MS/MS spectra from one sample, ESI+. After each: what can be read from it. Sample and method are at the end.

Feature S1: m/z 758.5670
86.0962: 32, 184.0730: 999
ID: C42H81NO8P+; most likely C42H80NO8P as [M+H]+. No structure assigned. Elutes at 1469 s. Collision energy 27.5.

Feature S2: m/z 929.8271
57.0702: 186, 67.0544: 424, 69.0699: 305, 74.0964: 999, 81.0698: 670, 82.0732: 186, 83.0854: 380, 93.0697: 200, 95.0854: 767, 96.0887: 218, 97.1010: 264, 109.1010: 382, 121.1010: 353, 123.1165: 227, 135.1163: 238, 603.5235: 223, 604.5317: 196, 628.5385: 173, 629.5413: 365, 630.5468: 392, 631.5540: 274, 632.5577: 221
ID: Composition C58H109N2O6+; not identified further. This ion alone may not settle the call. Elutes at 1458 s. Collision energy 27.5.
Fragment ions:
- 57.0702 C4H9+
- 67.0544 C5H7+
- 69.0699 C5H9+
- 74.0964 C4H12N+
- 81.0698 C6H9+
- 83.0854 C6H11+
- 93.0697 C7H9+
- 95.0854 C7H11+
- 97.1010 C7H13+
- 109.1010 C8H13+
- 121.1010 C9H13+
- 123.1165 C9H15+
- 135.1163 C10H15+
- 630.5468 C40H72NO4+
- 631.5540 C40H73NO4+•

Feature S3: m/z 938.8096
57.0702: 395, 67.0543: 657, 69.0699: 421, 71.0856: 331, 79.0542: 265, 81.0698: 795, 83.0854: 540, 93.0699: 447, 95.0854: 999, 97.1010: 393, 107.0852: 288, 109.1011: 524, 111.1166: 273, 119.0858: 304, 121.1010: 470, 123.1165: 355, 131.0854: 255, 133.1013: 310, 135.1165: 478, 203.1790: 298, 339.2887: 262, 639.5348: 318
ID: Composition C60H108NO6+; not identified further. Likely class: Glycerolipids. Elutes at 1459 s. Collision energy 27.5.
Fragment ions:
- 57.0702 C4H9+
- 67.0543 C5H7+
- 69.0699 C5H9+
- 71.0856 C5H11+
- 79.0542 C6H7+
- 81.0698 C6H9+
- 83.0854 C6H11+
- 93.0699 C7H9+
- 95.0854 C7H11+
- 97.1010 C7H13+
- 107.0852 C8H11+
- 109.1011 C8H13+
- 111.1166 C8H15+
- 119.0858 C9H11+
- 121.1010 C9H13+
- 123.1165 C9H15+
- 131.0854 C10H11+
- 133.1013 C10H13+
- 135.1165 C10H15+
- 203.1790 C15H23+
- 339.2887 C21H39O3+
- 639.5348 C42H71O4+

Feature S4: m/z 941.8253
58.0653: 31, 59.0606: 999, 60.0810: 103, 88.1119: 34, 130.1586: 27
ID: Composition C59H109N2O6+; not identified further. This ion alone may not settle the call. Elutes at 1459 s. Collision energy 27.5.
Fragment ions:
- 59.0606 C2H7N2+
- 60.0810 C3H10N+

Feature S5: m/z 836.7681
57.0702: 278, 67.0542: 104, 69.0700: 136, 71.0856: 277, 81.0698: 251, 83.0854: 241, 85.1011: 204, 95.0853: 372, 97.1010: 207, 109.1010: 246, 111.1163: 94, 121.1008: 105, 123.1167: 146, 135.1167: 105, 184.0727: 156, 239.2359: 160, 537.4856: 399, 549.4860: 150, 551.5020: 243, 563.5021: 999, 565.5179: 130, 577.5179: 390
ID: Lipid: TG 49:1 (C52H98O6, [M+NH4]+). Sum composition; the individual chains are not resolved. Elutes at 1469 s. Collision energy 27.5.
Fragment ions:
- 57.0702 C4H9+
- 67.0542 C5H7+
- 69.0700 C5H9+
- 71.0856 C5H11+
- 81.0698 C6H9+
- 83.0854 C6H11+
- 85.1011 C6H13+
- 95.0853 C7H11+
- 97.1010 C7H13+
- 109.1010 C8H13+
- 111.1163 C8H15+
- 121.1008 C9H13+
- 123.1167 C9H15+
- 135.1167 C10H15+
- 239.2359 C16H31O+
- 537.4856 C34H65O4+
- 549.4860 C35H65O4+
- 551.5020 C35H67O4+
- 563.5021 C36H67O4+
- 565.5179 C36H69O4+
- 577.5179 C37H69O4+

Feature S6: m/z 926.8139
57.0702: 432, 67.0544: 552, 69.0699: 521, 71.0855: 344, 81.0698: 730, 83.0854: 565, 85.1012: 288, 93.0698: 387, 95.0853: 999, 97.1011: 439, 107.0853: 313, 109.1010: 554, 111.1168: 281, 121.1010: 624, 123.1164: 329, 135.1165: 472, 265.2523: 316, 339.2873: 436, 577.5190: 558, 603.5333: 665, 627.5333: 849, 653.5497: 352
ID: Level 3: TG 56:5 | C59H104O6 | [M+NH4]+. Sum composition; the individual chains are not resolved. Elutes at 1467 s. Collision energy 27.5.
Fragment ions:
- 57.0702 C4H9+
- 67.0544 C5H7+
- 69.0699 C5H9+
- 71.0855 C5H11+
- 81.0698 C6H9+
- 83.0854 C6H11+
- 85.1012 C6H13+
- 93.0698 C7H9+
- 95.0853 C7H11+
- 97.1011 C7H13+
- 107.0853 C8H11+
- 109.1010 C8H13+
- 111.1168 C8H15+
- 121.1010 C9H13+
- 123.1164 C9H15+
- 135.1165 C10H15+
- 265.2523 C18H33O+
- 577.5190 C37H69O4+
- 603.5333 C39H71O4+
- 627.5333 C41H71O4+
- 653.5497 C43H73O4+

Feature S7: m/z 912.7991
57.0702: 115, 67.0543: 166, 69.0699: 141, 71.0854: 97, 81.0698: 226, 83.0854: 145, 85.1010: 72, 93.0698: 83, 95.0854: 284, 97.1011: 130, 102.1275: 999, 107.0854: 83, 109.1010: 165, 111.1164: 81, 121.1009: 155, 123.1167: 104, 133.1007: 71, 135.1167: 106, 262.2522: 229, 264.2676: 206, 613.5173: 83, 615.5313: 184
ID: Composition C58H106NO6+; not identified further. Elutes at 1458 s. Collision energy 27.5.
Fragment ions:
- 57.0702 C4H9+
- 67.0543 C5H7+
- 69.0699 C5H9+
- 71.0854 C5H11+
- 81.0698 C6H9+
- 83.0854 C6H11+
- 85.1010 C6H13+
- 93.0698 C7H9+
- 95.0854 C7H11+
- 97.1011 C7H13+
- 107.0854 C8H11+
- 109.1010 C8H13+
- 111.1164 C8H15+
- 121.1009 C9H13+
- 123.1167 C9H15+
- 133.1007 C10H13+
- 135.1167 C10H15+
- 262.2522 C18H32N+
- 264.2676 C18H34N+
- 613.5173 C40H69O4+

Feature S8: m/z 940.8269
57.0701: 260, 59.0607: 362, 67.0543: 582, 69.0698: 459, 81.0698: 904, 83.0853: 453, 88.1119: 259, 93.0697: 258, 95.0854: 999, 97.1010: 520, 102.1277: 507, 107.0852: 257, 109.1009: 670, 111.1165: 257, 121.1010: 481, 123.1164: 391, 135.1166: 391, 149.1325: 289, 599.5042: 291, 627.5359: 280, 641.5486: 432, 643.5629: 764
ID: Composition C60H110NO6+; not identified further. Elutes at 1466 s. Collision energy 27.5.
Fragment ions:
- 57.0701 C4H9+
- 67.0543 C5H7+
- 69.0698 C5H9+
- 81.0698 C6H9+
- 83.0853 C6H11+
- 93.0697 C7H9+
- 95.0854 C7H11+
- 97.1010 C7H13+
- 107.0852 C8H11+
- 109.1009 C8H13+
- 111.1165 C8H15+
- 121.1010 C9H13+
- 123.1164 C9H15+
- 135.1166 C10H15+
- 149.1325 C11H17+
- 599.5042 C39H67O4+
- 627.5359 C41H71O4+
- 641.5486 C42H73O4+
- 643.5629 C42H75O4+

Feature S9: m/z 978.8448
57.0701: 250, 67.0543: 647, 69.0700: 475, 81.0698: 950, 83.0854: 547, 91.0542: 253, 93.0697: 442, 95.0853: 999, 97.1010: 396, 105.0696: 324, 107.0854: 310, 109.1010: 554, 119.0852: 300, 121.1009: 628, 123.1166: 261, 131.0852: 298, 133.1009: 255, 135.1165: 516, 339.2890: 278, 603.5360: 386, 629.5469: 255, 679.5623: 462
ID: Composition C63H112NO6+; not identified further. Elutes at 1468 s. Collision energy 27.5.
Fragment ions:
- 57.0701 C4H9+
- 67.0543 C5H7+
- 69.0700 C5H9+
- 81.0698 C6H9+
- 83.0854 C6H11+
- 91.0542 C7H7+
- 93.0697 C7H9+
- 95.0853 C7H11+
- 97.1010 C7H13+
- 105.0696 C8H9+
- 107.0854 C8H11+
- 109.1010 C8H13+
- 119.0852 C9H11+
- 121.1009 C9H13+
- 123.1166 C9H15+
- 131.0852 C10H11+
- 133.1009 C10H13+
- 135.1165 C10H15+
- 339.2890 C21H39O3+
- 629.5469 C41H73O4+

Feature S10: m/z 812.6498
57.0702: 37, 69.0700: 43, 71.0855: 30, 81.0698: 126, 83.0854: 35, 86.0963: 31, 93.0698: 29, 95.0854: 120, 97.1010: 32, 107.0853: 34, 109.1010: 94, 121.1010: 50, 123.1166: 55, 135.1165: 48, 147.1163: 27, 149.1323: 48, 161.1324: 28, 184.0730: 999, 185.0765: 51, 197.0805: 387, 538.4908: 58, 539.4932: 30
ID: Level 4: C47H91NO7P+. Elutes at 1462 s. Collision energy 27.5.
Fragment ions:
- 69.0700 C5H9+
- 81.0698 C6H9+
- 95.0854 C7H11+
- 109.1010 C8H13+
- 121.1010 C9H13+
- 123.1166 C9H15+
- 135.1165 C10H15+
- 149.1323 C11H17+
- 197.0805 C10H13O4+

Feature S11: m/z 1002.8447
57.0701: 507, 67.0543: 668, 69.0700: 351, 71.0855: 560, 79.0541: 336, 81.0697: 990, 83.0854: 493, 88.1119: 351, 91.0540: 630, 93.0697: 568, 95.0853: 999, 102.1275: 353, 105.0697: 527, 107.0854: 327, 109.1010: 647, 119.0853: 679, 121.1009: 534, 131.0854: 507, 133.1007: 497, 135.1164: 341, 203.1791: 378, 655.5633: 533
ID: Composition C65H112NO6+; not identified further. Elutes at 1468 s. Collision energy 27.5.
Fragment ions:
- 57.0701 C4H9+
- 67.0543 C5H7+
- 69.0700 C5H9+
- 71.0855 C5H11+
- 79.0541 C6H7+
- 81.0697 C6H9+
- 83.0854 C6H11+
- 91.0540 C7H7+
- 93.0697 C7H9+
- 95.0853 C7H11+
- 105.0697 C8H9+
- 107.0854 C8H11+
- 109.1010 C8H13+
- 119.0853 C9H11+
- 121.1009 C9H13+
- 131.0854 C10H11+
- 133.1007 C10H13+
- 135.1164 C10H15+
- 203.1791 C15H23+
- 655.5633 C43H75O4+

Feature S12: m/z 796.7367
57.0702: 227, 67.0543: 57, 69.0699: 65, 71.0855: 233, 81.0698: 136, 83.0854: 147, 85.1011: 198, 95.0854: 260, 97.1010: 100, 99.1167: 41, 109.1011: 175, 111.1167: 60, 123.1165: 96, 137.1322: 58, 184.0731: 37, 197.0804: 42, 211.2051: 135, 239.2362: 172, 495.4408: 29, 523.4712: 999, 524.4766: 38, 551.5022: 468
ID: triacylglycerol; TG 46:0; C49H94O6; [M+NH4]+. Elutes at 1462 s. Collision energy 27.5.
Fragment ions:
- 57.0702 C4H9+
- 67.0543 C5H7+
- 69.0699 C5H9+
- 71.0855 C5H11+
- 81.0698 C6H9+
- 83.0854 C6H11+
- 85.1011 C6H13+
- 95.0854 C7H11+
- 97.1010 C7H13+
- 99.1167 C7H15+
- 109.1011 C8H13+
- 111.1167 C8H15+
- 123.1165 C9H15+
- 137.1322 C10H17+
- 197.0804 C10H13O4+
- 211.2051 C14H27O+
- 239.2362 C16H31O+
- 523.4712 C33H63O4+
- 551.5022 C35H67O4+

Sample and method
Instrument: Thermo Q Exactive Orbitrap
Method: positive mode
Run type: pooled QC
Run details: sample source: Heart; genotype: CHCHD10 S55L Het; material: Heart
Project: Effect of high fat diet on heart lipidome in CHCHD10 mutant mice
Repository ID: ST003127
